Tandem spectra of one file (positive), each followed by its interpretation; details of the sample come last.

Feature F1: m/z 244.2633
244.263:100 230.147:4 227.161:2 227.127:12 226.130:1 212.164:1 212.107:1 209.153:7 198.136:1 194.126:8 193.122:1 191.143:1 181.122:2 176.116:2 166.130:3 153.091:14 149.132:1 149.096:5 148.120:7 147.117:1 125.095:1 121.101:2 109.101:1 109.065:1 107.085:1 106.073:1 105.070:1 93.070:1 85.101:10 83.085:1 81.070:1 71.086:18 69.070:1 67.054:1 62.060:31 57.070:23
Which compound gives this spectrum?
C15H34NO+; most likely C15H33NO as [M+H]+. No structure assigned. (p = 0.95). Retention time: 8.7 min.
Annotated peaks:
57.070 C4H9+
62.060 C2H8NO+
69.070 C5H9+
71.086 C5H11+
85.101 C6H13+
244.263 C15H34NO+ precursor

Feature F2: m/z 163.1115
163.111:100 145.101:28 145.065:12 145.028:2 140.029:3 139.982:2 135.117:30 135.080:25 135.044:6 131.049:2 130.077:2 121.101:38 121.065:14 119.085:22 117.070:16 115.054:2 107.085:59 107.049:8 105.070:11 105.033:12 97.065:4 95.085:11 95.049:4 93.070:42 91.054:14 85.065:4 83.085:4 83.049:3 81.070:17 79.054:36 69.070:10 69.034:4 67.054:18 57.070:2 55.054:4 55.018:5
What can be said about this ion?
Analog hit: Dihydrojasmonic Acid | CCCCCC1C(=O)CCC1CC(=O)O | [M+H-2H2O]+ | delta -14.0157 | -CH2. 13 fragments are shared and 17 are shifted. Ion formula C11H15O+. The formula is firmer than the structure. Retention time: 8.7 min.
Annotated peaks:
55.018 C3H3O+
55.054 C4H7+
57.070 C4H9+
67.054 C5H7+
69.034 C4H5O+
69.070 C5H9+
79.054 C6H7+
81.070 C6H9+
83.049 C5H7O+
83.085 C6H11+
91.054 C7H7+
93.070 C7H9+
95.049 C6H7O+
95.085 C7H11+
97.065 C6H9O+
105.070 C8H9+
107.049 C7H7O+
107.085 C8H11+
117.070 C9H9+
119.085 C9H11+
121.065 C8H9O+
121.101 C9H13+
135.080 C9H11O+
135.117 C10H15+
145.101 C11H13+
163.111 C11H15O+ precursor

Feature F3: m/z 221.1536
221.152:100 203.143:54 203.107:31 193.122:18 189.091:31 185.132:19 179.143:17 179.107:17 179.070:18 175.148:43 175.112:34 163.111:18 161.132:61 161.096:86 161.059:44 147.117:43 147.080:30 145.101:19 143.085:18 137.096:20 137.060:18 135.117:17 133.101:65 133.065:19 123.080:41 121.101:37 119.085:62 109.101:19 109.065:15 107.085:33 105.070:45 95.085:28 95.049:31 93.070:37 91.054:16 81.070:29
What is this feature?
The ion is C14H21O2+. (p = 1.00). Retention time: 8.7 min.
Annotated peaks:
81.070 C6H9+
91.054 C7H7+
93.070 C7H9+
95.049 C6H7O+
95.085 C7H11+
105.070 C8H9+
107.085 C8H11+
109.065 C7H9O+
109.101 C8H13+
119.085 C9H11+
121.101 C9H13+
123.080 C8H11O+
133.065 C9H9O+
133.101 C10H13+
135.117 C10H15+
137.060 C8H9O2+
137.096 C9H13O+
143.085 C11H11+
145.101 C11H13+
147.080 C10H11O+
147.117 C11H15+
161.096 C11H13O+
161.132 C12H17+
163.111 C11H15O+
175.112 C12H15O+
175.148 C13H19+
179.107 C11H15O2+
179.143 C12H19O+
185.132 C14H17+
193.122 C12H17O2+
203.143 C14H19O+
221.152 C14H21O2+ precursor

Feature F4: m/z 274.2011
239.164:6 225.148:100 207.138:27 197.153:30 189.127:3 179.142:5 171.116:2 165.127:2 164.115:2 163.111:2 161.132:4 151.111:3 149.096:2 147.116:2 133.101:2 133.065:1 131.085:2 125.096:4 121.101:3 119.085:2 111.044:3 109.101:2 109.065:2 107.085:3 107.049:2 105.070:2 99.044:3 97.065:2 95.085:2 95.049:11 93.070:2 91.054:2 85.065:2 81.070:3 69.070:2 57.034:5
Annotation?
C14H28NO4+; most likely C14H24O4 as [M+NH4]+. No structure assigned. (p = 0.96). Retention time: 8.7 min.
Annotated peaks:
57.034 C3H5O+
95.049 C6H7O+
161.132 C12H17+
179.142 C12H19O+
197.153 C12H21O2+
207.138 C13H19O2+
225.148 C13H21O3+
239.164 C14H23O3+

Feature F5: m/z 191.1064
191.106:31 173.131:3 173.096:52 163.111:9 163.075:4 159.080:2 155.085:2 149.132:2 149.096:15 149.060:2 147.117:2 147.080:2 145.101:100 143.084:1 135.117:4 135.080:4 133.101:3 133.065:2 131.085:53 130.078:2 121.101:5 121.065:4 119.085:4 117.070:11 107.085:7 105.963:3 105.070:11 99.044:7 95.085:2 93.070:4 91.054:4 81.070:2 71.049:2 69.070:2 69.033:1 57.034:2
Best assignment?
The ion is C12H15O2+. (p = 1.00). Retention time: 8.7 min.
Annotated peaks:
93.070 C7H9+
99.044 C5H7O2+
105.070 C8H9+
107.085 C8H11+
117.070 C9H9+
121.065 C8H9O+
121.101 C9H13+
131.085 C10H11+
135.080 C9H11O+
135.117 C10H15+
145.101 C11H13+
149.096 C10H13O+
163.111 C11H15O+
173.096 C12H13O+
191.106 C12H15O2+ precursor

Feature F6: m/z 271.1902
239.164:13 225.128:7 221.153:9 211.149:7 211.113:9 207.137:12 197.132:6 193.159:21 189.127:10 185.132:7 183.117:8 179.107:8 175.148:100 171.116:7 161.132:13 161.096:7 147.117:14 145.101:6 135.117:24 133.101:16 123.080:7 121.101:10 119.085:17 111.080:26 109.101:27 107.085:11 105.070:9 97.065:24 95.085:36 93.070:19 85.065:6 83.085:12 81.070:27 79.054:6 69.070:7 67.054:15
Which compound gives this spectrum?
C15H27O4+; most likely C15H26O4 as [M+H]+. No structure assigned. (p = 0.87). Retention time: 8.7 min.
Annotated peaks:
67.054 C5H7+
69.070 C5H9+
79.054 C6H7+
81.070 C6H9+
83.085 C6H11+
85.065 C5H9O+
93.070 C7H9+
95.085 C7H11+
97.065 C6H9O+
105.070 C8H9+
107.085 C8H11+
109.101 C8H13+
111.080 C7H11O+
119.085 C9H11+
121.101 C9H13+
123.080 C8H11O+
133.101 C10H13+
135.117 C10H15+
145.101 C11H13+
147.117 C11H15+
161.132 C12H17+
171.116 C13H15+
175.148 C13H19+
183.117 C14H15+
185.132 C14H17+
189.127 C13H17O+
193.159 C13H21O+
207.137 C13H19O2+
221.153 C14H21O2+
239.164 C14H23O3+

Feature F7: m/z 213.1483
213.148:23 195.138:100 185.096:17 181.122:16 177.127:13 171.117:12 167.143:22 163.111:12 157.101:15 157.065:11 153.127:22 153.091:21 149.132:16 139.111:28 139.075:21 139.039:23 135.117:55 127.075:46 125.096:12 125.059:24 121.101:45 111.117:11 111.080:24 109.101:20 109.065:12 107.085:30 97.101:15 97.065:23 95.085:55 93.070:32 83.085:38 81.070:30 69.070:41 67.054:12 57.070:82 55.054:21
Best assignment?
The ion is C12H21O3+. (p = 1.00). Retention time: 8.7 min.
Annotated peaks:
55.054 C4H7+
57.070 C4H9+
67.054 C5H7+
69.070 C5H9+
81.070 C6H9+
83.085 C6H11+
93.070 C7H9+
95.085 C7H11+
97.065 C6H9O+
97.101 C7H13+
107.085 C8H11+
109.065 C7H9O+
109.101 C8H13+
111.080 C7H11O+
111.117 C8H15+
121.101 C9H13+
125.059 C7H9O2+
125.096 C8H13O+
127.075 C7H11O2+
135.117 C10H15+
139.075 C8H11O2+
139.111 C9H15O+
149.132 C11H17+
153.091 C9H13O2+
153.127 C10H17O+
163.111 C11H15O+
167.143 C11H19O+
177.127 C12H17O+
181.122 C11H17O2+
195.138 C12H19O2+
213.148 C12H21O3+ precursor

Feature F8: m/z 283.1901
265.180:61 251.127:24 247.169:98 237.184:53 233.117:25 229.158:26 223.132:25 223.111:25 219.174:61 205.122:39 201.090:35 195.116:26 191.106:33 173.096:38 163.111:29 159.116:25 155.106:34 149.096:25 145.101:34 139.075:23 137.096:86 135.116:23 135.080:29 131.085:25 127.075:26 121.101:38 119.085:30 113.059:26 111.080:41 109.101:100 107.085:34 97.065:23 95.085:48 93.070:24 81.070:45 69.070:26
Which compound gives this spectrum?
The ion is C16H27O4+. (p = 1.00). Retention time: 8.8 min.
Annotated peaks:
69.070 C5H9+
81.070 C6H9+
93.070 C7H9+
95.085 C7H11+
97.065 C6H9O+
107.085 C8H11+
109.101 C8H13+
111.080 C7H11O+
113.059 C6H9O2+
119.085 C9H11+
121.101 C9H13+
127.075 C7H11O2+
131.085 C10H11+
135.080 C9H11O+
135.116 C10H15+
137.096 C9H13O+
139.075 C8H11O2+
145.101 C11H13+
149.096 C10H13O+
155.106 C9H15O2+
163.111 C11H15O+
195.116 C15H15+
205.122 C13H17O2+
219.174 C15H23O+
223.132 C13H19O3+
229.158 C16H21O+
237.184 C15H25O2+
247.169 C16H23O2+

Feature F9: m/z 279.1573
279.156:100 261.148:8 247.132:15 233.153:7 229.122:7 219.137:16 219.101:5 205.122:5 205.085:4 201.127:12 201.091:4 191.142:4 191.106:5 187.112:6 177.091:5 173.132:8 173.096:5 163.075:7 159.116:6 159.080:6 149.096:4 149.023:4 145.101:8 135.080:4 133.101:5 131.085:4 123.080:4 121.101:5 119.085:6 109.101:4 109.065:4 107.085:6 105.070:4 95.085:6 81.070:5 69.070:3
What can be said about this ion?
Not annotated. Retention time: 8.8 min.

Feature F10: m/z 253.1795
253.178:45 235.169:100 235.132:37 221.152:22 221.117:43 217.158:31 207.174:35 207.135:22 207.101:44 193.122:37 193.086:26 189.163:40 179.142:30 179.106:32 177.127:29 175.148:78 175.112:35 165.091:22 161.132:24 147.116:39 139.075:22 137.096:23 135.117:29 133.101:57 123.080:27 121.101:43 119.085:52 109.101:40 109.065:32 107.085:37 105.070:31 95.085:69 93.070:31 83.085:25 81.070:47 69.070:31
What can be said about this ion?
The ion is C15H25O3+. (p = 1.00). Retention time: 8.8 min.
Annotated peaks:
69.070 C5H9+
81.070 C6H9+
83.085 C6H11+
93.070 C7H9+
95.085 C7H11+
105.070 C8H9+
107.085 C8H11+
109.065 C7H9O+
109.101 C8H13+
119.085 C9H11+
121.101 C9H13+
123.080 C8H11O+
133.101 C10H13+
135.117 C10H15+
137.096 C9H13O+
139.075 C8H11O2+
147.116 C11H15+
161.132 C12H17+
165.091 C10H13O2+
175.112 C12H15O+
175.148 C13H19+
177.127 C12H17O+
179.106 C11H15O2+
179.142 C12H19O+
189.163 C14H21+
193.122 C12H17O2+
207.174 C14H23O+
217.158 C15H21O+
221.152 C14H21O2+
235.169 C15H23O2+
253.178 C15H25O3+ precursor

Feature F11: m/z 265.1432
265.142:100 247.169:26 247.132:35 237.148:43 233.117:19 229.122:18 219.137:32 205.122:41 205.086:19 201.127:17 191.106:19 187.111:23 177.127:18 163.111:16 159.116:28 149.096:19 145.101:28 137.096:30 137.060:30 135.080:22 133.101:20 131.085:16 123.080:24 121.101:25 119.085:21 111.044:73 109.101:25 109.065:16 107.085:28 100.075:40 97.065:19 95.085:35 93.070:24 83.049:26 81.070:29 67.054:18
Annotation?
The ion is C15H21O4+. (p = 1.00). Retention time: 8.8 min.
Annotated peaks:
67.054 C5H7+
81.070 C6H9+
83.049 C5H7O+
93.070 C7H9+
95.085 C7H11+
97.065 C6H9O+
107.085 C8H11+
109.065 C7H9O+
109.101 C8H13+
111.044 C6H7O2+
119.085 C9H11+
121.101 C9H13+
123.080 C8H11O+
131.085 C10H11+
133.101 C10H13+
135.080 C9H11O+
137.060 C8H9O2+
137.096 C9H13O+
145.101 C11H13+
149.096 C10H13O+
159.116 C12H15+
163.111 C11H15O+
177.127 C12H17O+
187.111 C13H15O+
191.106 C12H15O2+
201.127 C14H17O+
205.086 C12H13O3+
205.122 C13H17O2+
219.137 C14H19O2+
229.122 C15H17O2+
233.117 C14H17O3+
237.148 C14H21O3+
247.132 C15H19O3+
265.142 C15H21O4+ precursor

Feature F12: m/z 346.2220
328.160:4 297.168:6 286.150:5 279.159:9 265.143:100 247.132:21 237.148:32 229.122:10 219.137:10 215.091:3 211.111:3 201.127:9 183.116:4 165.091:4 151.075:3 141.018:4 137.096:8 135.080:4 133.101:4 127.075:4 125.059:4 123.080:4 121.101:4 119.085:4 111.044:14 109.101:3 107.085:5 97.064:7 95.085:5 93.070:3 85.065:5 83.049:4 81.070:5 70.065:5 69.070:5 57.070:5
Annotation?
C17H32NO6+; most likely C17H28O6 as [M+NH4]+. No structure assigned. (p = 0.95). Retention time: 8.8 min.
Annotated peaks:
57.070 C4H9+
69.070 C5H9+
81.070 C6H9+
85.065 C5H9O+
95.085 C7H11+
97.064 C6H9O+
107.085 C8H11+
111.044 C6H7O2+
123.080 C8H11O+
137.096 C9H13O+
201.127 C14H17O+
219.137 C14H19O2+
229.122 C15H17O2+
237.148 C14H21O3+
247.132 C15H19O3+
265.143 C15H21O4+
279.159 C16H23O4+
297.168 C16H25O5+

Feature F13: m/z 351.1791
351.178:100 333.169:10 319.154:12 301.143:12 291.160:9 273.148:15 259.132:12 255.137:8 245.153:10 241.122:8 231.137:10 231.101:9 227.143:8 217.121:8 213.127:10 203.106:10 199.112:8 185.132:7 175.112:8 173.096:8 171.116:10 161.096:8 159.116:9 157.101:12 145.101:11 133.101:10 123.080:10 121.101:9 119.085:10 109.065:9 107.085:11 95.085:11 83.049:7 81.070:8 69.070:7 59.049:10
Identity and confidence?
C19H27O6+; most likely C19H26O6 as [M+H]+. No structure assigned. (p = 0.87). Retention time: 8.8 min.
Annotated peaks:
59.049 C3H7O+
69.070 C5H9+
81.070 C6H9+
83.049 C5H7O+
95.085 C7H11+
107.085 C8H11+
109.065 C7H9O+
119.085 C9H11+
121.101 C9H13+
123.080 C8H11O+
133.101 C10H13+
145.101 C11H13+
157.101 C12H13+
159.116 C12H15+
161.096 C11H13O+
171.116 C13H15+
173.096 C12H13O+
175.112 C12H15O+
185.132 C14H17+
203.106 C13H15O2+
213.127 C15H17O+
217.121 C14H17O2+
227.143 C16H19O+
231.101 C14H15O3+
231.137 C15H19O2+
241.122 C16H17O2+
245.153 C16H21O2+
255.137 C17H19O2+
259.132 C16H19O3+
273.148 C17H21O3+
291.160 C17H23O4+
301.143 C18H21O4+
319.154 C18H23O5+
333.169 C19H25O5+
351.178 C19H27O6+ precursor

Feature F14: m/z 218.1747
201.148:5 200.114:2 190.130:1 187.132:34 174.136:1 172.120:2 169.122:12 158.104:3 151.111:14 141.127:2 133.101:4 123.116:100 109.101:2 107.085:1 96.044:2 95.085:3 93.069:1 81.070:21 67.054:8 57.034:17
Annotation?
The ion is C11H24NO3+. Class: Fatty Acyls. (p = 1.00). Retention time: 8.8 min.
Annotated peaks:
57.034 C3H5O+
67.054 C5H7+
81.070 C6H9+
123.116 C9H15+
133.101 C10H13+
151.111 C10H15O+
169.122 C10H17O2+
187.132 C10H19O3+
201.148 C11H21O3+

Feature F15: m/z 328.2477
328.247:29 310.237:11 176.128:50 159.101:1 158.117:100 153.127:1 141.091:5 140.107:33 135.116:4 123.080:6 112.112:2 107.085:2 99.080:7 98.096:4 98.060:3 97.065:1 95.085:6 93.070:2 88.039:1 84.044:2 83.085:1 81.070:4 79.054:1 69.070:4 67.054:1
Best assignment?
C18H33NO4, [M+H]+: CC(C)CC1NC(=O)CCCCCCCC(C)OC(=O)CC1O or an isomer (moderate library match). Retention time: 8.8 min.
Annotated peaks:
107.085 C8H11+
112.112 C7H14N+
123.080 C8H11O+
135.116 C10H15+
140.107 C8H14NO+
158.117 C8H16NO2+
176.128 C8H18NO3+
310.237 C18H32NO3+
328.247 C18H34NO4+ precursor

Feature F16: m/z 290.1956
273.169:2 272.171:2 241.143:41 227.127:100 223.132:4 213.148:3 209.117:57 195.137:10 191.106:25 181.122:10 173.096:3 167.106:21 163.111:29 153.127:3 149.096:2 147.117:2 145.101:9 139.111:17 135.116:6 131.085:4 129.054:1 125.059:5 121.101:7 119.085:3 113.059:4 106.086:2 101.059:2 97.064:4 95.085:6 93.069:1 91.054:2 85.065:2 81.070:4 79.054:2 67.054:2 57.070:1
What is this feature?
C14H28NO5+; most likely C14H24O5 as [M+NH4]+. No structure assigned. (p = 0.99). Retention time: 8.8 min.
Annotated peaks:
95.085 C7H11+
97.064 C6H9O+
121.101 C9H13+
125.059 C7H9O2+
131.085 C10H11+
135.116 C10H15+
139.111 C9H15O+
145.101 C11H13+
163.111 C11H15O+
181.122 C11H17O2+
191.106 C12H15O2+
195.137 C12H19O2+
209.117 C12H17O3+
227.127 C12H19O4+
241.143 C13H21O4+

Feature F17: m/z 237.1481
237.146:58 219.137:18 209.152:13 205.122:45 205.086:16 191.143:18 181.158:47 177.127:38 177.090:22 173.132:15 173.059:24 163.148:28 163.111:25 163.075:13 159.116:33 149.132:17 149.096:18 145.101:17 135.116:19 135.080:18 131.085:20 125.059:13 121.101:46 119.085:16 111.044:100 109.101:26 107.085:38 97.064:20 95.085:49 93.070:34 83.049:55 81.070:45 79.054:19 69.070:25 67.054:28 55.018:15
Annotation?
No annotation. Retention time: 8.8 min.

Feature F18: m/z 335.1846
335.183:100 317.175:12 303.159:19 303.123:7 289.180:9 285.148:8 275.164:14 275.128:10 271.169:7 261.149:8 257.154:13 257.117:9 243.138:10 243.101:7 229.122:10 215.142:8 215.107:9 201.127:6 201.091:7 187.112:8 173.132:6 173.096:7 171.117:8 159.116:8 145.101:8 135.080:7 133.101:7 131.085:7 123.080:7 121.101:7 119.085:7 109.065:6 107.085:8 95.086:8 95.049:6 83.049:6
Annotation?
The ion is C19H27O5+. (p = 1.00). Retention time: 8.8 min.
Annotated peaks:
83.049 C5H7O+
95.049 C6H7O+
95.086 C7H11+
107.085 C8H11+
109.065 C7H9O+
119.085 C9H11+
121.101 C9H13+
123.080 C8H11O+
131.085 C10H11+
133.101 C10H13+
135.080 C9H11O+
145.101 C11H13+
159.116 C12H15+
171.117 C13H15+
173.096 C12H13O+
173.132 C13H17+
187.112 C13H15O+
201.091 C13H13O2+
201.127 C14H17O+
215.107 C14H15O2+
215.142 C15H19O+
229.122 C15H17O2+
243.138 C16H19O2+
257.117 C16H17O3+
257.154 C17H21O2+
261.149 C16H21O3+
271.169 C18H23O2+
275.128 C16H19O4+
275.164 C17H23O3+
285.148 C18H21O3+
289.180 C18H25O3+
303.159 C18H23O4+
317.175 C19H25O4+
335.183 C19H27O5+ precursor

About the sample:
Source given for the study: environmental samples
Study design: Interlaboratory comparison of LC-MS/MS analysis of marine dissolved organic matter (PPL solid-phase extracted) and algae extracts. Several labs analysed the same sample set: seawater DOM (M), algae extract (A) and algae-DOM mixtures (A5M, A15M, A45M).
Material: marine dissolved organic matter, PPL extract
Extract: PPL solid-phase extraction
Method: laboratory 16
Study: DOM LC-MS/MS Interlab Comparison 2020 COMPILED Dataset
